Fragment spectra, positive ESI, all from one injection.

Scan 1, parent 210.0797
57.0704 213 C4H9+
70.0655 52 C4H8N+
84.0809 40
85.0649 145 C5H9O+
87.0441 89 C4H7O2+
93.0699 29
105.0336 248 C7H5O+
108.0115 37
113.9639 43
121.0650 33
123.0443 29
126.0222 999 C2H8NO3S+ loss of C5H8O
126.0554 31
129.0186 36
148.1124 44
149.0599 504
164.1072 28
167.0704 314
170.9141 50
175.0966 39
181.0863 78
187.9173 122
188.9250 46
192.1024 47
193.9305 120
195.1133 36
205.9277 33
210.0767 43
Likely formula C7H15NO4S ([M+H]+, ion C7H16NO4S+). Eluted at 0.8 min.
Structure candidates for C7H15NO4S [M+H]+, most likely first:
- Tau-C5:0, CCCCC(=O)NCCS(=O)(=O)O (in silico), p=0.06
- CC(C)CC(=O)NCCS(=O)(=O)O (in silico), p=0.05
- other, p=0.89

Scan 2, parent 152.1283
57.0340 25
59.0496 999 C3H7O+ loss of C3H11NO2
60.0529 38
79.0544 17
89.0598 23
93.0700 18
95.0492 111
100.0244 20
101.0253 18
102.0219 15
107.0493 37
108.0445 20
109.0651 19
110.0603 16
111.0442 14
111.0554 15
111.0806 86
111.9685 13
117.0912 62 C6H13O2+ loss of H2O + NH3
124.0760 20
125.0601 23
128.0195 34
129.0200 26
130.0172 35
130.9822 25
134.0968 29
135.1019 31
139.0506 24
Likely formula C6H14O3 ([M+NH4]+, ion C6H18NO3+). Eluted at 0.6 min.
Structure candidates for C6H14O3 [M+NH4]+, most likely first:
- poly(propylene glycol) macromolecule, CC(O)COC(C)CO, p=0.11
- 1,1'-oxydi-2-propanol, CC(O)COCC(C)O, p=0.07
- other, p=0.82

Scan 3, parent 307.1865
70.0654 39
81.0336 34
84.0809 564 C5H10N+
85.0842 35
86.0965 86 C5H12N+
96.0444 29
126.0916 479 C7H12NO+
127.0949 36
128.0708 51 C6H10NO2+
128.1073 103 C7H14NO+
130.0866 99 C6H12NO2+
145.1338 92 C7H17N2O+
164.1072 78 C10H14NO+
176.1076 49 C11H14NO+
194.1180 30
223.1442 999 C12H19N2O2+ loss of CH8O4
224.1477 138
225.0870 43
225.1235 43 C11H17N2O3+ loss of C2H10O3
235.1441 67 C13H19N2O2+ loss of H8O4
237.0870 141
253.1547 196 C13H21N2O3+ loss of 3 H2O
271.1653 110 C13H23N2O4+ loss of 2 H2O
273.1081 58
273.1444 28
289.1758 213 C13H25N2O5+ loss of H2O
290.1792 33
307.1864 188 C13H27N2O6+ precursor
Likely formula C13H26N2O6 ([M+H]+, ion C13H27N2O6+). Eluted at 0.3 min.
Structure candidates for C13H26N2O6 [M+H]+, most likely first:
- CC(=O)NCCCCCNCC(=O)C(O)C(O)C(O)CO (in silico), p=0.18
- CC(=O)NCCCCCNCC1(O)OC(CO)C(O)C1O (in silico), p=0.03
- other, p=0.79

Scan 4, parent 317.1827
70.0654 110 C4H8N+
72.0811 176 C4H10N+
74.0603 104 C3H8NO+
83.0606 56 C4H7N2+
84.0445 95 C4H6NO+
84.0809 94 C5H10N+
86.0965 671 C5H12N+
88.0394 61 C3H6NO2+
101.0711 96 C4H9N2O+
116.0707 127 C5H10NO2+
124.0397 68 C6H6NO2+
126.0916 54 C7H12NO+
129.1025 128 C6H13N2O+
132.1022 390 C6H14NO2+
141.0662 357 C6H9N2O2+
143.1184 54 C7H15N2O+
158.0925 201 C6H12N3O2+
159.0764 419 C6H11N2O3+
168.0770 53 C7H10N3O2+
169.0610 49 C7H9N2O3+
173.1288 999 C8H17N2O2+
186.0877 148 C7H12N3O3+
187.0717 178 C7H11N2O4+
201.1239 360 C9H17N2O3+
203.1395 80 C9H19N2O3+
237.1231 56 C12H17N2O3+ loss of CH8N2O2
247.1291 70 C10H19N2O5+ loss of C3H6N2
299.1717 86 C13H23N4O4+ loss of H2O
Likely formula C13H24N4O5 ([M+H]+, ion C13H25N4O5+). Eluted at 0.9 min.
Structure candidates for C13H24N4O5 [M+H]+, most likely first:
- Gln-Gly-Leu, CC(C)CC(NC(=O)CNC(=O)C(N)CCC(N)=O)C(=O)O, p=0.05
- Gln-Gly-Ile, CCC(C)C(NC(=O)CNC(=O)C(N)CCC(N)=O)C(=O)O, p=0.05
- other, p=0.90

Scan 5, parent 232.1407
60.0561 50
70.0654 173 C4H8N+
72.0811 406 C4H10N+
84.0809 140 C5H10N+
86.0965 999 C5H12N+
87.0553 33
88.0757 32
100.0506 58 C3H6N3O+
100.0757 122 C5H10NO+
101.0791 79
115.0868 36
116.0708 100 C5H10NO2+
120.0658 62 C4H10NO3+
127.0869 36
129.1025 37
130.0866 45 C6H12NO2+
133.0611 35
143.0192 32
152.0708 55
158.0925 65 C6H12N3O2+ loss of C2H6N2O
172.1081 32
173.0924 65 C7H13N2O3+ loss of CH5N3
175.1192 51 C6H15N4O2+ loss of C2H3NO
186.1129 42
198.0766 38
198.0878 31
215.1140 46 C8H15N4O3+ loss of NH3
232.1406 249 C8H18N5O3+ precursor
Best ion formula, uncertain: C8H18N5O3+. Eluted at 0.3 min.

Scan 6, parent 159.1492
55.9349 25
70.0654 11
72.9374 19
85.0649 11
86.0601 29
86.0965 100 C5H12N+ loss of C3H7NO
90.9477 14
95.0856 16
100.0758 999 C5H10NO+ loss of C3H9N
101.0598 31
101.0791 29
113.9639 105
128.9510 41
131.9746 25
135.9458 22
141.0914 14
142.1229 259 C8H16NO+ loss of NH3
143.1262 23
159.1492 59 C8H19N2O+ precursor
Likely formula C8H18N2O ([M+H]+, ion C8H19N2O+). Eluted at 0.5 min.

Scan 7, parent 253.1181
60.0448 691 C2H6NO+
70.0654 97 C4H8N+
84.0809 262 C5H10N+
87.0441 189
103.0391 45
105.0700 96 C8H9+
120.0810 832 C8H10N+
121.0844 51
130.0865 88 C6H12NO2+
140.0344 43
140.0682 73
148.1123 250
149.0599 45 C9H9O2+
150.0914 229 C9H12NO+
154.0840 75
166.0864 999 C9H12NO2+ loss of C3H5NO2
167.0898 103
167.1181 78
175.1232 109
194.1294 87
195.1133 871 C10H15N2O2+ loss of C2H2O2
196.1167 53
207.1131 228 C11H15N2O2+ loss of CH2O2
212.1398 82
213.1235 196
235.1078 66 C12H15N2O3+ loss of H2O
236.1285 133
253.1177 215 C12H17N2O4+ precursor
C12H16N2O4, [M+H]+: Ser-phe or an isomer (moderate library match). NC(CO)C(=O)NC(Cc1ccccc1)C(=O)O. Eluted at 0.9 min.

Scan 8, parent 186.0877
70.0655 220 C4H8N+
72.0447 32 C3H6NO+
72.0811 19 C4H10N+
84.0445 31 C4H6NO+
84.0809 19 C5H10N+
85.0285 12
87.0554 70 C3H7N2O+ loss of C4H5NO2
98.0601 10
99.0554 12
100.0758 23 C5H10NO+ loss of C2H2N2O2
112.0871 15 C5H10N3+ loss of C2H2O3
114.0552 17 C5H8NO2+ loss of C2H4N2O
114.0664 24 C4H8N3O+ loss of C3H4O2
115.0504 94 C4H7N2O2+ loss of C3H5NO
116.0708 312 C5H10NO2+ loss of C2H2N2O
126.0552 27 C6H8NO2+ loss of CH4N2O
128.0709 93 C6H10NO2+ loss of CH2N2O
138.0553 28
140.0710 20
140.0822 118 C6H10N3O+ loss of CH2O2
142.0501 12
142.0865 14
144.0658 13 C6H10NO3+ loss of CH2N2
144.0769 14 C5H10N3O2+ loss of C2H2O
158.0925 76 C6H12N3O2+ loss of CO
168.0768 43 C7H10N3O2+ loss of H2O
168.1021 12
186.0877 999 C7H12N3O3+ precursor
Best ion formula, uncertain: C7H12N3O3+. Eluted at 0.3 min.

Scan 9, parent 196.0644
71.0494 123 C4H7O+
73.0287 15
84.0809 23
85.0285 42 C4H5O2+
87.0441 23
89.0598 23
108.0115 38
110.0602 18
120.0811 16
125.0713 14
126.0222 999 C2H8NO3S+ loss of C4H6O
126.0551 16
127.0255 22
127.0392 23
128.0180 23
129.1025 11
137.0601 19
145.0498 20
Likely formula C6H13NO4S ([M+H]+, ion C6H14NO4S+). Eluted at 0.4 min.
Structure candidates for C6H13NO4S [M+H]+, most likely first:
- 2-(butanoylamino)ethanesulfonic acid, CCCC(=O)NCCS(=O)(=O)O (in silico), p=0.14
- other, p=0.86

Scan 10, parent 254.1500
70.0654 38
84.0809 16
87.0441 11
98.0601 21
112.0758 18
125.0712 24
126.0552 11
127.0392 24
167.0856 11
167.1180 73 C9H15N2O+ loss of C3H5NO2
194.1293 107 C10H16N3O+ loss of C2H4O2
195.1133 999 C10H15N2O2+ loss of C2H5NO
196.1168 110
212.1396 100 C10H18N3O2+ loss of C2H2O
213.1435 12
236.1392 15
254.1499 382 C12H20N3O3+ precursor
The ion is C12H20N3O3+. Eluted at 0.7 min.

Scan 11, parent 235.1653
81.0336 93 C5H5O+
84.0809 999 C5H10N+
85.0842 63
86.0965 879 C5H12N+
87.0998 47
97.0285 18
98.0601 36
98.0965 28
103.1230 141 C5H15N2+
122.9247 30
128.1072 38
129.1025 24
130.0866 19
145.1337 36
158.1176 46 C8H16NO2+ loss of C2H7NO2
164.1071 266 C10H14NO+ loss of H9NO3
165.1105 41
181.1337 89 C10H17N2O+ loss of 3 H2O
182.1179 246 C10H16NO2+ loss of 2 H2O + NH3
183.1214 31
199.1446 240 C10H19N2O2+ loss of 2 H2O
200.1286 132 C10H18NO3+ loss of H2O + NH3
200.1478 28
201.1317 17
217.1548 151 C10H21N2O3+ loss of H2O
218.1388 77 C10H20NO4+ loss of NH3
218.1574 13
235.1652 307 C10H23N2O4+ precursor
Likely formula C10H22N2O4 ([M+H]+, ion C10H23N2O4+). Likely class: Organooxygen compounds. Eluted at 0.2 min.
Structure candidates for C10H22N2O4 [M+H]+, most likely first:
- 1-(5-aminopentylamino)-3,4,5-trihydroxypentan-2-one, NCCCCCNCC(=O)C(O)C(O)CO, p=0.39
- NCCCCCNCC1OC(O)C(O)C1O (in silico), p=0.03
- other, p=0.58

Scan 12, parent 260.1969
69.0702 31
70.0655 12
72.0811 52 C4H10N+
84.0445 22
84.0809 202 C5H10N+
85.0842 11
86.0965 999 C5H12N+
87.0998 31
98.0964 12
102.0550 18
129.1024 53 C6H13N2O+
130.0502 53 C5H8NO3+
130.0866 28
143.1182 51 C7H15N2O+
147.0766 27
147.1130 29
148.0607 192
171.1129 16
201.1240 12
215.1391 15
243.1339 10
243.1705 21
260.1969 41 C12H26N3O3+ precursor
Likely formula C12H25N3O3 ([M+H]+, ion C12H26N3O3+). Eluted at 0.4 min.
Structure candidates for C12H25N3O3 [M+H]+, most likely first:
- isoleucyl-lysine, CCC(C)C(N)C(=O)NC(CCCCN)C(=O)O, p=0.17
- leucyllysine, CC(C)CC(N)C(=O)NC(CCCCN)C(=O)O, p=0.10
- H-Lys-Leu-OH, CC(C)CC(NC(=O)C(N)CCCCN)C(=O)O, p=0.04
- Lysyl-Isoleucine, CCC(C)C(NC(=O)C(N)CCCCN)C(=O)O, p=0.04
- other, p=0.65

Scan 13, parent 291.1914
72.0810 12
74.0602 13
81.0336 34
84.0809 77 C5H10N+
86.0601 20
86.0965 147 C5H12N+
96.0443 24
120.0810 11
129.1024 13
132.1022 22
142.1229 80 C8H16NO+
159.0277 23
159.1491 55 C8H19N2O+
164.1071 252 C10H14NO+
165.1103 25
173.1287 16
181.1337 38
201.1602 10
237.1597 999 C13H21N2O2+ loss of 3 H2O
238.1632 152
255.1702 34
273.1808 25
291.1915 124 C13H27N2O5+ precursor
Best ion formula, uncertain: C13H27N2O5+. Eluted at 0.4 min.
Structure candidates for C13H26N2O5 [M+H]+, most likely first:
- CCC(=O)NCCCCCNCC(=O)C(O)C(O)CO (in silico), p=0.13
- other, p=0.87

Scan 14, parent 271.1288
70.0655 361 C4H8N+
72.0811 97 C4H10N+
84.0810 270 C5H10N+
86.0965 230 C5H12N+
87.0442 245 C4H7O2+
110.0714 99
112.0871 151
116.0707 331 C5H10NO2+
127.0393 658 C6H7O3+
128.1073 231 C7H14NO+
129.0662 93 C5H9N2O2+
130.0867 126 C6H12NO2+
147.0922 91 C9H11N2+
148.1124 212 C10H14N+
163.0868 146 C9H11N2O+
165.0548 81 C9H9O3+
175.0871 168 C10H11N2O+ loss of C2H8O4
184.1085 91
189.1028 494 C11H13N2O+ loss of CH6O4
190.1063 92
193.0500 118 C10H9O4+ loss of C2H10N2O
207.1134 184 C11H15N2O2+ loss of CH2O2 + H2O
211.1446 151
217.0975 459 C12H13N2O2+ loss of 3 H2O
226.1184 98
235.1076 345 C12H15N2O3+ loss of 2 H2O
253.1182 547 C12H17N2O4+ loss of H2O
271.1288 999 C12H19N2O5+ precursor
Likely formula C12H18N2O5 ([M+H]+, ion C12H19N2O5+). Eluted at 0.8 min.
Structure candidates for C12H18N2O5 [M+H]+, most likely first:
- OCC(O)C=Cc1cnc(CC(O)C(O)CO)cn1, p=0.21
- other, p=0.79

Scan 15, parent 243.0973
69.0338 42 C4H5O+
70.0654 45
71.0494 26 C4H7O+
73.0287 26 C3H5O2+
81.0337 60 C5H5O+
83.0605 54
84.0445 50 C4H6NO+
84.0809 51
86.0965 90
99.0441 104 C5H7O2+
100.0758 19
110.0238 19 C5H4NO2+
117.0548 209 C5H9O3+
121.0650 14
127.0505 999 C5H7N2O2+
128.0538 48
129.0660 26
129.1024 17
130.0865 14
132.1022 31
154.0500 19
179.1181 16
196.1448 21
197.1290 95
207.1130 16
210.0875 28
225.1232 25
226.1438 15
Level 3: C10H14N2O5 | [M+H]+ | Thymidine or isomer | Cc1cn(C2CC(O)C(CO)O2)c(=O)[nH]c1=O. Eluted at 0.5 min.

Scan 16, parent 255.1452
70.0654 138 C4H8N+
84.0808 42 C5H10N+
85.0285 16
86.0965 13
89.0597 17
98.0601 27
113.0711 15
124.0395 17
124.0759 13
125.0711 33
126.0552 44 C6H8NO2+
127.0390 13
130.0501 12
138.0554 27
167.0858 29
167.1180 74 C9H15N2O+ loss of C2H4N2O2
184.0607 45
193.0975 14
194.1293 16
195.1133 900 C10H15N2O2+ loss of CH4N2O
196.0974 31
196.1167 107
210.1240 17
237.1233 15
238.0713 26
238.1186 999 C11H16N3O3+ loss of NH3
239.1223 131
255.1453 64 C11H19N4O3+ precursor
The ion is C11H19N4O3+. Eluted at 0.5 min.

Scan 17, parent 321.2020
81.0336 27
84.0809 609 C5H10N+
85.0842 35
86.0601 20
86.0965 162 C5H12N+
95.0492 21
98.0965 23
110.0602 31
132.1022 37
140.1073 326 C8H14NO+
141.1106 30
142.1229 86 C8H16NO+
159.1492 82 C8H19N2O+
164.1071 132 C10H14NO+
171.1493 22
176.1073 74 C11H14NO+
181.1337 26
194.1181 29
237.1598 999 C13H21N2O2+ loss of CH8O4
238.1633 156
249.1598 54 C14H21N2O2+ loss of H8O4
267.1340 16
267.1703 188 C14H23N2O3+ loss of 3 H2O
268.1739 29
285.1808 82 C14H25N2O4+ loss of 2 H2O
303.1915 180 C14H27N2O5+ loss of H2O
304.1949 31
321.2020 152 C14H29N2O6+ precursor
Likely formula C14H28N2O6 ([M+H]+, ion C14H29N2O6+). Eluted at 0.4 min.
Structure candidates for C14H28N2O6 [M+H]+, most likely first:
- CCC(=O)NCCCCCNCC(=O)C(O)C(O)C(O)CO (in silico), p=0.20
- other, p=0.80

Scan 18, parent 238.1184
70.0650 240 C4H8N+
84.0804 27
86.0965 29
89.0597 65
98.0601 76 C5H8NO+
105.0336 15
107.0492 18
110.0714 19
113.0711 22
125.0712 101 C6H9N2O+
125.0964 15
129.1024 16
133.0862 34
134.0968 14
136.0760 22
150.1028 20
167.1180 181 C9H15N2O+ loss of C2HNO2
168.1213 18
178.0865 14
181.0498 38
192.0659 44 C10H10NO3+ loss of CH6N2
192.1022 15
194.0930 67 C9H12N3O2+ loss of C2H4O
194.1294 17
195.1133 999 C10H15N2O2+ loss of HNCO
196.1090 18
196.1168 107
238.1191 137 C11H16N3O3+ precursor
The ion is C11H16N3O3+. Eluted at 0.5 min.

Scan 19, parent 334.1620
60.0448 89 C2H6NO+
70.0654 92 C4H8N+
72.0810 100 C4H10N+
84.0809 349 C5H10N+
86.0965 720 C5H12N+
87.0554 95 C3H7N2O+
116.0708 78 C5H10NO2+
126.0553 70 C6H8NO2+
128.1073 78 C7H14NO+
137.0601 180 C8H9O2+
144.0658 76 C6H10NO3+
164.1071 263 C10H14NO+
166.1228 78 C10H16NO+
171.0766 73 C7H11N2O3+
173.1287 999 C8H17N2O2+
174.1321 84
187.1445 216 C9H19N2O2+
189.0874 157 C7H13N2O4+
200.1286 256 C10H18NO3+
201.1239 629 C9H17N2O3+
202.1277 73
217.0819 128 C8H13N2O5+
251.1755 314
281.1496 597
281.1853 77
299.1603 84
317.1711 76
317.2067 76
Likely formula C13H23N3O7 ([M+H]+, ion C13H24N3O7+). Eluted at 0.5 min.

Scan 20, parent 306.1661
60.0448 77 C2H6NO+
70.0654 89 C4H8N+
72.0810 106 C4H10N+
84.0809 683 C5H10N+
86.0965 415 C5H12N+
87.0554 88 C3H7N2O+
97.0285 83 C5H5O2+
104.0530 127
116.0709 70 C5H10NO2+
126.0916 217 C7H12NO+
128.0710 68 C6H10NO2+
128.1073 96 C7H14NO+
129.1025 214 C6H13N2O+
130.0866 323 C6H12NO2+
136.0621 117
147.1129 116 C6H15N2O2+
152.0569 245
159.1130 78 C7H15N2O2+
161.0920 73 C6H13N2O3+
173.1288 999 C8H17N2O2+
174.1319 80
175.0229 75
201.1238 226 C9H17N2O3+
207.1129 75 C11H15N2O2+ loss of CH9NO4
223.1442 432
251.1756 126
253.1186 115 C12H17N2O4+ loss of 2 H2O + NH3
289.1753 92
Likely formula C12H23N3O6 ([M+H]+, ion C12H24N3O6+). Eluted at 0.4 min.

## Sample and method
Species: Homo sapiens
Acquired on: Q Exactive
Study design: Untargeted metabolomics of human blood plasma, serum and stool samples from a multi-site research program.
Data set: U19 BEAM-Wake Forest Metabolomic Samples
